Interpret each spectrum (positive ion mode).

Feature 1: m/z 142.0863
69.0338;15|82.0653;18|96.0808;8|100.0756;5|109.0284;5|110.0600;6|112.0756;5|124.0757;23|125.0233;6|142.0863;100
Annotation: Composition C7H12NO2+; not identified further. May be an in-source fragment. (p = 0.99). It comes off at 0.5 min.
Fragment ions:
- 142.0863 C7H12NO2+ (precursor)
- 124.0757 C7H10NO+ loss of H2O
- 112.0756 C6H10NO+ loss of CH2O
- 110.0600 C6H8NO+ loss of CH4O
- 100.0756 C5H10NO+ loss of C2H2O
- 96.0808 C6H10N+ loss of CH2O2
- 82.0653 C5H8N+ loss of C2H4O2
- 69.0338 C4H5O+ loss of C3H7NO

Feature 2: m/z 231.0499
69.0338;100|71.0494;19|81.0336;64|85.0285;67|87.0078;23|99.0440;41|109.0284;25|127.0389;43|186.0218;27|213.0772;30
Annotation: Composition C9H11O7+; not identified further. (p = 0.99). It comes off at 0.6 min.
Fragment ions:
- 127.0389 C6H7O3+
- 109.0284 C6H5O2+
- 99.0440 C5H7O2+
- 87.0078 C3H3O3+
- 85.0285 C4H5O2+
- 81.0336 C5H5O+
- 71.0494 C4H7O+
- 69.0338 C4H5O+

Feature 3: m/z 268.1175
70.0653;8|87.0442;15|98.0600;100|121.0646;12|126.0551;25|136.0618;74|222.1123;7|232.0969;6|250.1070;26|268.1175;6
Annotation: Likely formula C13H17NO5 ([M+H]+, ion C13H18NO5+). (p = 0.94). It comes off at 0.6 min.
Chance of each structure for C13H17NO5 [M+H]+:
- COc1cc(C(=O)CNCCCC(=O)O)ccc1O (in silico): 0.12
- something else: 0.88
Fragment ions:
- 268.1175 C13H18NO5+ (precursor)
- 250.1070 C13H16NO4+ loss of H2O
- 232.0969 C13H14NO3+ loss of 2 H2O
- 222.1123 C12H16NO3+ loss of CH2O2
- 126.0551 C6H8NO2+
- 121.0646 C8H9O+
- 98.0600 C5H8NO+
- 87.0442 C4H7O2+
- 70.0653 C4H8N+

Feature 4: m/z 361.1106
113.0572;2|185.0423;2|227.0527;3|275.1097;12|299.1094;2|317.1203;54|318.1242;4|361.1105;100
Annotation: Likely formula C13H22O10 ([M+Na]+, ion C13H22NaO10+). (p = 0.98). It comes off at 0.6 min.
Fragment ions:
- 361.1105 C13H22NaO10+ (precursor)
- 317.1203 C12H22NaO8+ loss of CO2
- 299.1094 C12H20NaO7+ loss of CH2O3
- 275.1097 C10H20NaO7+ loss of C3H2O3
- 227.0527 C8H12NaO6+

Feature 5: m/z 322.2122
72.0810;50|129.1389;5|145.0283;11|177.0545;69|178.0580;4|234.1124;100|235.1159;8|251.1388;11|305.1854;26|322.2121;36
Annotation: Level 3: related to the [M+H]+ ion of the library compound, NCCCCNCCCNC(=O)C=Cc1ccccc1, with +CH2O2 (+46.0055 Da). Likely C17H27N3O3, observed as [M+H]+. It comes off at 0.6 min.
Fragment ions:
- 322.2121 C17H28N3O3+ (precursor)
- 305.1854 C17H25N2O3+ loss of NH3
- 251.1388 C13H19N2O3+ loss of C4H9N
- 234.1124 C13H16NO3+ loss of C4H12N2
- 177.0545 C10H9O3+
- 72.0810 C4H10N+

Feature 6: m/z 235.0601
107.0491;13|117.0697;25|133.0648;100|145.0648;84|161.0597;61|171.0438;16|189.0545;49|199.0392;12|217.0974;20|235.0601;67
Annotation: Likely formula C12H10O5 ([M+H]+, ion C12H11O5+). (p = 0.86). It comes off at 0.6 min.
Fragment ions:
- 235.0601 C12H11O5+ (precursor)
- 199.0392 C12H7O3+ loss of 2 H2O
- 189.0545 C11H9O3+ loss of CH2O2
- 171.0438 C11H7O2+ loss of CH2O2 + H2O
- 161.0597 C10H9O2+ loss of C2H2O3
- 145.0648 C10H9O+ loss of C2H2O4
- 133.0648 C9H9O+
- 117.0697 C9H9+
- 107.0491 C7H7O+

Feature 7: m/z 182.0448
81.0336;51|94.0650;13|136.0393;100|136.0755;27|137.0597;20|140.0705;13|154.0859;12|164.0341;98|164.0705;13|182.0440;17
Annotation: Likely formula C8H7NO4 ([M+H]+, ion C8H8NO4+). (p = 0.95). It comes off at 0.7 min.
Chance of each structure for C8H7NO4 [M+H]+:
- O=C1Nc2ccc(O)cc2OC1O: 0.10
- DIBOA, O=C1C(O)Oc2ccccc2N1O: 0.04
- something else: 0.86
Fragment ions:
- 182.0440 C8H8NO4+ (precursor)
- 164.0341 C8H6NO3+ loss of H2O
- 136.0393 C7H6NO2+ loss of CH2O2
- 94.0650 C6H8N+ loss of C2O4
- 81.0336 C5H5O+

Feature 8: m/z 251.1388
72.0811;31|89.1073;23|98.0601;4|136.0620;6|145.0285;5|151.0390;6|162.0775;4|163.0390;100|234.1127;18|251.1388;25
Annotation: Tentative: Caffeoyl putrescin (C13H18N2O3, [M+H]+), C(N)CCCNC(=O)C=Cc1ccc(O)c(O)c1, or a close isomer. It comes off at 0.7 min.
Fragment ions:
- 251.1388 C13H19N2O3+ (precursor)
- 234.1127 C13H16NO3+ loss of NH3
- 163.0390 C9H7O3+ loss of C4H12N2
- 98.0601 C5H8NO+
- 89.1073 C4H13N2+
- 72.0811 C4H10N+

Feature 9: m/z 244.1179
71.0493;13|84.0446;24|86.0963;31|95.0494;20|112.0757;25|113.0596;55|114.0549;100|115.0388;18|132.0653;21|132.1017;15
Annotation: Likely formula C11H17NO5 ([M+H]+, ion C11H18NO5+). (p = 0.73). It comes off at 0.7 min.
Fragment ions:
- 132.1017 C6H14NO2+
- 132.0653 C5H10NO3+
- 115.0388 C5H7O3+
- 114.0549 C5H8NO2+
- 113.0596 C6H9O2+
- 112.0757 C6H10NO+
- 95.0494 C6H7O+
- 86.0963 C5H12N+
- 84.0446 C4H6NO+
- 71.0493 C4H7O+

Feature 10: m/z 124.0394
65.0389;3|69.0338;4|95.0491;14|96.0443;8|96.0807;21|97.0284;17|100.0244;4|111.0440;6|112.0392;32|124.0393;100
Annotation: Composition C6H6NO2+; not identified further. (p = 1.00). It comes off at 0.7 min.
Fragment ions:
- 124.0393 C6H6NO2+ (precursor)
- 97.0284 C5H5O2+ loss of HCN
- 96.0443 C5H6NO+ loss of CO
- 69.0338 C4H5O+ loss of C2HNO
- 65.0389 C5H5+ loss of CHNO2

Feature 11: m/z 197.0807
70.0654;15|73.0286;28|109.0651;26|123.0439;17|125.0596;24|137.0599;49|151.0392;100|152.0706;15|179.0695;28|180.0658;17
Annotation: C10H13O4+ fits the precursor and fragments; [M+H]+ of C10H12O4. Structure not assigned. It comes off at 0.7 min.
Fragment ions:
- 179.0695 C10H11O3+ loss of H2O
- 151.0392 C8H7O3+ loss of C2H6O
- 137.0599 C8H9O2+ loss of C2H4O2
- 125.0596 C7H9O2+ loss of C3H4O2
- 123.0439 C7H7O2+ loss of C3H6O2
- 109.0651 C7H9O+ loss of C3H4O3
- 73.0286 C3H5O2+

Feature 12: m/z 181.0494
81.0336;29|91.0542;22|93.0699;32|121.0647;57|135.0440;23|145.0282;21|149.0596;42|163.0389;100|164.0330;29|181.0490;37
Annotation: Composition C9H9O4+; not identified further. (p = 1.00). It comes off at 0.8 min.
Fragment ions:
- 181.0490 C9H9O4+ (precursor)
- 163.0389 C9H7O3+ loss of H2O
- 145.0282 C9H5O2+ loss of 2 H2O
- 135.0440 C8H7O2+ loss of CH2O2
- 93.0699 C7H9+ loss of C2O4
- 91.0542 C7H7+ loss of C2H2O4
- 81.0336 C5H5O+

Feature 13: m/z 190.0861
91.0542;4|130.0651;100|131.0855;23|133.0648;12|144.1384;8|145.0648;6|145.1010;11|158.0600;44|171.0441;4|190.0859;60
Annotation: Likely formula C11H11NO2 ([M+H]+, ion C11H12NO2+). (p = 0.93). It comes off at 0.8 min.
Fragment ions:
- 190.0859 C11H12NO2+ (precursor)
- 158.0600 C10H8NO+ loss of CH4O
- 145.0648 C10H9O+ loss of CH3NO
- 133.0648 C9H9O+ loss of C2H3NO
- 131.0855 C10H11+ loss of CHNO2
- 130.0651 C9H8N+ loss of C2H4O2

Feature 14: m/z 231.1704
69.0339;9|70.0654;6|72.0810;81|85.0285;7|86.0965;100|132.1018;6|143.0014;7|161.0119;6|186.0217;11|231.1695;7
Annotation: Level 3: C11H22N2O3 | [M+H]+ | ValylIsoleucine or isomer | CCC(C)C(NC(=O)C(N)C(C)C)C(=O)O The spectrum does not separate it from Leucylvaline (CC(C)CC(N)C(=O)NC(C(=O)O)C(C)C). It comes off at 0.8 min.
Fragment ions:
- 231.1695 C11H23N2O3+ (precursor)
- 132.1018 C6H14NO2+ loss of C5H9NO
- 86.0965 C5H12N+
- 72.0810 C4H10N+
- 70.0654 C4H8N+

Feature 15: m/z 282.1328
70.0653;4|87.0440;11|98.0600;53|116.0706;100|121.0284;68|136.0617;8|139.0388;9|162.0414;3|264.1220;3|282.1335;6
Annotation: Likely formula C14H19NO5 ([M+H]+, ion C14H20NO5+). (p = 0.93). It comes off at 1.0 min.
Fragment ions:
- 282.1335 C14H20NO5+ (precursor)
- 139.0388 C7H7O3+
- 121.0284 C7H5O2+
- 116.0706 C5H10NO2+
- 98.0600 C5H8NO+
- 87.0440 C4H7O2+

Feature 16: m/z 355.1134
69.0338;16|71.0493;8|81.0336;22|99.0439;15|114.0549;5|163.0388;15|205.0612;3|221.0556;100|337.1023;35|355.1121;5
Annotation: Likely formula C15H18N2O8 ([M+H]+, ion C15H19N2O8+). (p = 0.96). It comes off at 1.0 min.
Fragment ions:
- 355.1121 C15H19N2O8+ (precursor)
- 337.1023 C15H17N2O7+ loss of H2O
- 221.0556 C10H9N2O4+
- 163.0388 C9H7O3+
- 114.0549 C5H8NO2+
- 99.0439 C5H7O2+
- 81.0336 C5H5O+
- 71.0493 C4H7O+
- 69.0338 C4H5O+

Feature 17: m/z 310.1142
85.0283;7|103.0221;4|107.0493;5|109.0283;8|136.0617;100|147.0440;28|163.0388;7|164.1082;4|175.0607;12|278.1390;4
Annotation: Likely formula C12H15N5O5 ([M+H]+, ion C12H16N5O5+). (p = 0.93). It comes off at 1.0 min.
Chance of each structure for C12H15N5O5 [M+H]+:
- CC(=O)OC1C(O)C(CO)OC1n1cnc2c(N)ncnc21: 0.09
- CC(=O)OC1C(CO)OC(n2cnc3c(N)ncnc32)C1O: 0.08
- something else: 0.83
Fragment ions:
- 163.0388 C9H7O3+
- 147.0440 C9H7O2+
- 136.0617 C5H6N5+
- 109.0283 C6H5O2+
- 107.0493 C7H7O+
- 85.0283 C4H5O2+

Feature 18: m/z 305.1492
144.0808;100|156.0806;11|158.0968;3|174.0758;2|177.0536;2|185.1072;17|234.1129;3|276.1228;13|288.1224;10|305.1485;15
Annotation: Composition C16H21N2O4+; not identified further. (p = 0.99). It comes off at 1.0 min.
Fragment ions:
- 305.1485 C16H21N2O4+ (precursor)
- 288.1224 C16H18NO4+ loss of NH3
- 276.1228 C15H18NO4+ loss of CH3N
- 185.1072 C12H13N2+
- 156.0806 C11H10N+
- 144.0808 C10H10N+

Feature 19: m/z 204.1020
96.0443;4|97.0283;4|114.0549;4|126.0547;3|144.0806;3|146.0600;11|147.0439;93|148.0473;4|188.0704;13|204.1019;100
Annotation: Composition C12H14NO2+; not identified further. (p = 0.99). It comes off at 1.1 min.
Fragment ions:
- 204.1019 C12H14NO2+ (precursor)
- 188.0704 C11H10NO2+ loss of CH4
- 147.0439 C9H7O2+ loss of C3H7N
- 146.0600 C9H8NO+ loss of C3H6O
- 97.0283 C5H5O2+
- 96.0443 C5H6NO+

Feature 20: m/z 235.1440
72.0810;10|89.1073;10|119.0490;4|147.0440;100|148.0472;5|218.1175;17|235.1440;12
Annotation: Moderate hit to Coumaroyl putrescin, c1(O)ccc(C=CC(=O)NCCCCN)cc1; C13H18N2O2 as [M+H]+. The formula is firmer than the structure. It comes off at 1.1 min.
Fragment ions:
- 235.1440 C13H19N2O2+ (precursor)
- 218.1175 C13H16NO2+ loss of NH3
- 147.0440 C9H7O2+ loss of C4H12N2
- 119.0490 C8H7O+
- 89.1073 C4H13N2+

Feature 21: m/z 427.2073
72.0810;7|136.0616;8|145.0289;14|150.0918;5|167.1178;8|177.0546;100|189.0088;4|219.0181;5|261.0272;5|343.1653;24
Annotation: Likely formula C20H30N2O8 ([M+H]+, ion C20H31N2O8+). Class: Cinnamic acids and derivatives. (p = 0.94). It comes off at 1.2 min.
Chance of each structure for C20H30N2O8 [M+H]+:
- COc1cc(C=CC(=O)NCCCCNCC(=O)C(O)C(O)C(O)CO)ccc1O (in silico): 0.22
- something else: 0.78
Fragment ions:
- 343.1653 C19H23N2O4+ loss of CH8O4
- 177.0546 C10H9O3+
- 167.1178 C9H15N2O+
- 150.0918 C9H12NO+
- 145.0289 C9H5O2+
- 72.0810 C4H10N+

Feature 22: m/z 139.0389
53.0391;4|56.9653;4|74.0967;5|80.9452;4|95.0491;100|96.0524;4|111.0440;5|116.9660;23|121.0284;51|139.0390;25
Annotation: Likely formula C7H6O3 ([M+H]+, ion C7H7O3+). Class: Benzene and substituted derivatives. (p = 1.00). It comes off at 1.3 min.
Chance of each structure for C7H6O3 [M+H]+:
- 4-Hydroxybenzoic acid, O=C(O)c1ccc(O)cc1: 0.27
- 3-oxocyclohexa-1,4-diene-1-carboxylic acid, O=C1C=CCC(C(=O)O)=C1: 0.20
- something else: 0.53
Fragment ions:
- 139.0390 C7H7O3+ (precursor)
- 121.0284 C7H5O2+ loss of H2O
- 111.0440 C6H7O2+ loss of CO
- 95.0491 C6H7O+ loss of CO2
- 53.0391 C4H5+ loss of C3H2O3

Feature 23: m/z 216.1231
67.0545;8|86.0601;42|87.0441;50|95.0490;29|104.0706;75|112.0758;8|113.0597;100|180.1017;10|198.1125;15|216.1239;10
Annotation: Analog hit: Hopantenic acid | CC(C)(CO)C(O)C(=O)NCCCC(=O)O | [M+H]+ | delta -18.0106 | -H2O. That gives C10H18NO4+. The scaffold is a hypothesis. It comes off at 1.3 min.
Fragment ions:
- 216.1239 C10H18NO4+ (precursor)
- 198.1125 C10H16NO3+ loss of H2O
- 180.1017 C10H14NO2+ loss of 2 H2O
- 113.0597 C6H9O2+
- 112.0758 C6H10NO+
- 104.0706 C4H10NO2+
- 95.0490 C6H7O+
- 87.0441 C4H7O2+
- 86.0601 C4H8NO+
- 67.0545 C5H7+

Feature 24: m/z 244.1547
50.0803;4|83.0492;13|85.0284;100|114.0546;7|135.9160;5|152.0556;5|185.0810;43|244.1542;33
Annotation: Composition C12H22NO4+; not identified further. (p = 1.00). It comes off at 1.4 min.
Fragment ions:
- 244.1542 C12H22NO4+ (precursor)
- 185.0810 C9H13O4+ loss of C3H9N
- 114.0546 C5H8NO2+
- 85.0284 C4H5O2+
- 83.0492 C5H7O+

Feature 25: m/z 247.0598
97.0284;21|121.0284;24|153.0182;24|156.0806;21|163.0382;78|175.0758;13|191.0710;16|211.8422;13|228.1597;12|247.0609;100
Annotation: Composition C13H11O5+; not identified further. (p = 0.96). It comes off at 1.4 min.
Chance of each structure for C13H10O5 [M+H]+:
- 2-(furan-3-yl)-5,7-dihydroxy-2,3-dihydrochromen-4-one, O=C1CC(c2ccoc2)Oc2cc(O)cc(O)c21: 0.11
- something else: 0.89
Fragment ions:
- 247.0609 C13H11O5+ (precursor)
- 191.0710 C11H11O3+ loss of C2O2
- 175.0758 C11H11O2+ loss of C2O3
- 163.0382 C9H7O3+ loss of C4H4O2
- 153.0182 C7H5O4+ loss of C6H6O
- 121.0284 C7H5O2+
- 97.0284 C5H5O2+

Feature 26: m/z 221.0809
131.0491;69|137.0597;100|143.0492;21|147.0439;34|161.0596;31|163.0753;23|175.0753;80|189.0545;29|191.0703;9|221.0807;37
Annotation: Composition C12H13O4+; not identified further. (p = 1.00). It comes off at 1.5 min.
Fragment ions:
- 221.0807 C12H13O4+ (precursor)
- 191.0703 C11H11O3+ loss of CH2O
- 189.0545 C11H9O3+ loss of CH4O
- 175.0753 C11H11O2+ loss of CH2O2
- 163.0753 C10H11O2+ loss of C2H2O2
- 161.0596 C10H9O2+ loss of C2H4O2
- 147.0439 C9H7O2+ loss of C3H6O2
- 143.0492 C10H7O+ loss of C2H6O3
- 137.0597 C8H9O2+ loss of C4H4O2
- 131.0491 C9H7O+ loss of C3H6O3

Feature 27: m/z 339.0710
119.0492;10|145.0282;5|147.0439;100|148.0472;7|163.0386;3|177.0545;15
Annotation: Composition C15H15O9+; not identified further. (p = 0.96). It comes off at 1.5 min.
Fragment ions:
- 177.0545 C10H9O3+
- 147.0439 C9H7O2+
- 145.0282 C9H5O2+
- 119.0492 C8H7O+

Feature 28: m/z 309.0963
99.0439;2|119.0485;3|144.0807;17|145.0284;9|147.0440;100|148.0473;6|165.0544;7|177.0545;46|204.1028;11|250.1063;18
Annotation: Composition C15H17O7+; not identified further. (p = 1.00). It comes off at 1.7 min.
Fragment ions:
- 177.0545 C10H9O3+
- 165.0544 C9H9O3+
- 147.0440 C9H7O2+
- 145.0284 C9H5O2+

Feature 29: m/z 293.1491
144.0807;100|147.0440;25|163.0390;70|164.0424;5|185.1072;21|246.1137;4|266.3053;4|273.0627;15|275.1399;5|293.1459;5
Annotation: Tentative composition C15H21N2O4+. (p = 0.63). It comes off at 1.7 min.
Fragment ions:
- 275.1399 C15H19N2O3+ loss of H2O
- 185.1072 C12H13N2+
- 163.0390 C9H7O3+
- 147.0440 C9H7O2+
- 144.0807 C10H10N+

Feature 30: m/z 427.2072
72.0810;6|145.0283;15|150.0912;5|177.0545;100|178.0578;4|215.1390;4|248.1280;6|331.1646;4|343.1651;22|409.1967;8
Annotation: Likely formula C20H30N2O8 ([M+H]+, ion C20H31N2O8+). (p = 0.93). It comes off at 1.7 min.
Chance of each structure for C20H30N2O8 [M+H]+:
- COc1cc(C=CC(=O)NCCCCNCC(=O)C(O)C(O)C(O)CO)ccc1O (in silico): 0.21
- something else: 0.79
Fragment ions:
- 409.1967 C20H29N2O7+ loss of H2O
- 343.1651 C19H23N2O4+ loss of CH8O4
- 331.1646 C18H23N2O4+ loss of C2H8O4
- 248.1280 C14H18NO3+
- 215.1390 C10H19N2O3+
- 177.0545 C10H9O3+
- 150.0912 C9H12NO+
- 145.0283 C9H5O2+
- 72.0810 C4H10N+

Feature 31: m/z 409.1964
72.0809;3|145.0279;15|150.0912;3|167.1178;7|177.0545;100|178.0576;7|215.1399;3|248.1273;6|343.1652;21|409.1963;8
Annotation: Composition C20H29N2O7+; not identified further. This ion alone may not settle the call. (p = 0.90). It comes off at 1.8 min.
Fragment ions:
- 409.1963 C20H29N2O7+ (precursor)
- 343.1652 C19H23N2O4+ loss of CH6O3
- 248.1273 C14H18NO3+
- 177.0545 C10H9O3+
- 167.1178 C9H15N2O+
- 145.0279 C9H5O2+

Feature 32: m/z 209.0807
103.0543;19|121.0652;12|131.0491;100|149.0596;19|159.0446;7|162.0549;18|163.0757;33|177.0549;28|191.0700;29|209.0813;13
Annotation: Likely formula C11H12O4 ([M+H]+, ion C11H13O4+). (p = 0.82). It comes off at 1.8 min.
Fragment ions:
- 209.0813 C11H13O4+ (precursor)
- 191.0700 C11H11O3+ loss of H2O
- 177.0549 C10H9O3+ loss of CH4O
- 163.0757 C10H11O2+ loss of CH2O2
- 159.0446 C10H7O2+ loss of CH6O2
- 149.0596 C9H9O2+ loss of C2H4O2
- 131.0491 C9H7O+ loss of C2H6O3
- 121.0652 C8H9O+ loss of C3H4O3
- 103.0543 C8H7+

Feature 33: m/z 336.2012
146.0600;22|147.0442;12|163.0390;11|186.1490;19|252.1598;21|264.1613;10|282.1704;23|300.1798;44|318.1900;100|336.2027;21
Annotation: Likely formula C15H29NO7 ([M+H]+, ion C15H30NO7+). (p = 0.77). It comes off at 1.8 min.
Chance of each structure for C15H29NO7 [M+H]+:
- O=C(O)CCCCCCCCNCC1OC(O)(CO)C(O)C1O: 0.07
- O=C(O)CCCCCCCCNCC(=O)C(O)C(O)C(O)CO (in silico): 0.04
- something else: 0.89
Fragment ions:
- 336.2027 C15H30NO7+ (precursor)
- 318.1900 C15H28NO6+ loss of H2O
- 300.1798 C15H26NO5+ loss of 2 H2O
- 282.1704 C15H24NO4+ loss of 3 H2O
- 252.1598 C14H22NO3+ loss of CH8O4
- 186.1490 C10H20NO2+
- 163.0390 C9H7O3+
- 147.0442 C9H7O2+
- 146.0600 C9H8NO+

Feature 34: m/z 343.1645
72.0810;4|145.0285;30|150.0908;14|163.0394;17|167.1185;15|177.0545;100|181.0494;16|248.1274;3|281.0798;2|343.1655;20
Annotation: Likely formula C19H22N2O4 ([M+H]+, ion C19H23N2O4+). (p = 0.93). It comes off at 1.8 min.
Fragment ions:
- 343.1655 C19H23N2O4+ (precursor)
- 181.0494 C9H9O4+
- 177.0545 C10H9O3+
- 167.1185 C9H15N2O+
- 163.0394 C9H7O3+
- 150.0908 C9H12NO+
- 145.0285 C9H5O2+

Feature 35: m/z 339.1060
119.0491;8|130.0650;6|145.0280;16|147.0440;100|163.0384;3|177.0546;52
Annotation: Composition C16H19O8+; not identified further. (p = 1.00). It comes off at 1.8 min.
Fragment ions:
- 177.0546 C10H9O3+
- 147.0440 C9H7O2+
- 145.0280 C9H5O2+
- 119.0491 C8H7O+

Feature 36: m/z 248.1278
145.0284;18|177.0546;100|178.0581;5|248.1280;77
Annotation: Composition C14H18NO3+; not identified further. (p = 1.00). It comes off at 1.8 min.
Fragment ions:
- 248.1280 C14H18NO3+ (precursor)
- 177.0546 C10H9O3+ loss of C4H9N
- 145.0284 C9H5O2+

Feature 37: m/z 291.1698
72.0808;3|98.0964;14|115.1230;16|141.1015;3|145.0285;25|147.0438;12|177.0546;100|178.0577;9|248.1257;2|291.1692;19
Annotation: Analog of Feruloylputrescine (COc1cc(C=CC(=O)NCCCCN)ccc1O); mass difference +26.0157, +C2H2. Formula C16H22N2O3, [M+H]+. Most simply C2H2 more (two carbons and a double bond), position undetermined. The link is tentative. It comes off at 1.9 min.
Fragment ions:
- 291.1692 C16H23N2O3+ (precursor)
- 177.0546 C10H9O3+
- 147.0438 C9H7O2+
- 145.0285 C9H5O2+
- 141.1015 C7H13N2O+
- 115.1230 C6H15N2+
- 98.0964 C6H12N+
- 72.0808 C4H10N+

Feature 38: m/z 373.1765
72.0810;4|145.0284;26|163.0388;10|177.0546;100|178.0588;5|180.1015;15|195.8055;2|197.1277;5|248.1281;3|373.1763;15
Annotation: Composition C20H25N2O5+; not identified further. (p = 0.96). It comes off at 1.9 min.
Chance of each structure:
- COC(=O)C(Cc1ccccc1)NC(=O)C=Cc1ccc(O)c(OC)c1 as [M+NH4]+: 0.27
- COc1cc(C=CC(=O)NCC(CC(=O)O)c2ccccc2)ccc1O as [M+NH4]+: 0.08
- COc1cc(C=CC(=O)OCC(=O)N(C)C2(C#N)CCCCC2)ccc1O as [M+H]+: 0.06
- COc1cc(C=CC(=O)NCCCCn2c(C=O)ccc2CO)ccc1O as [M+H]+: 0.05
- something else: 0.54
Fragment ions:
- 373.1763 C20H25N2O5+ (precursor)
- 197.1277 C10H17N2O2+
- 180.1015 C10H14NO2+
- 177.0546 C10H9O3+
- 163.0388 C9H7O3+
- 145.0284 C9H5O2+
- 72.0810 C4H10N+

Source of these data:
Source given for the study: C57BL/6N
MS platform: Q Exactive
Latitude and longitude as deposited: 42.06 N, 87.67 W
Extract: methanol-water (1:1)
Time: post stress
Method: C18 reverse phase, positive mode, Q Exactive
Material: rodent bedding
Title: ONR Primary - Stool
Repository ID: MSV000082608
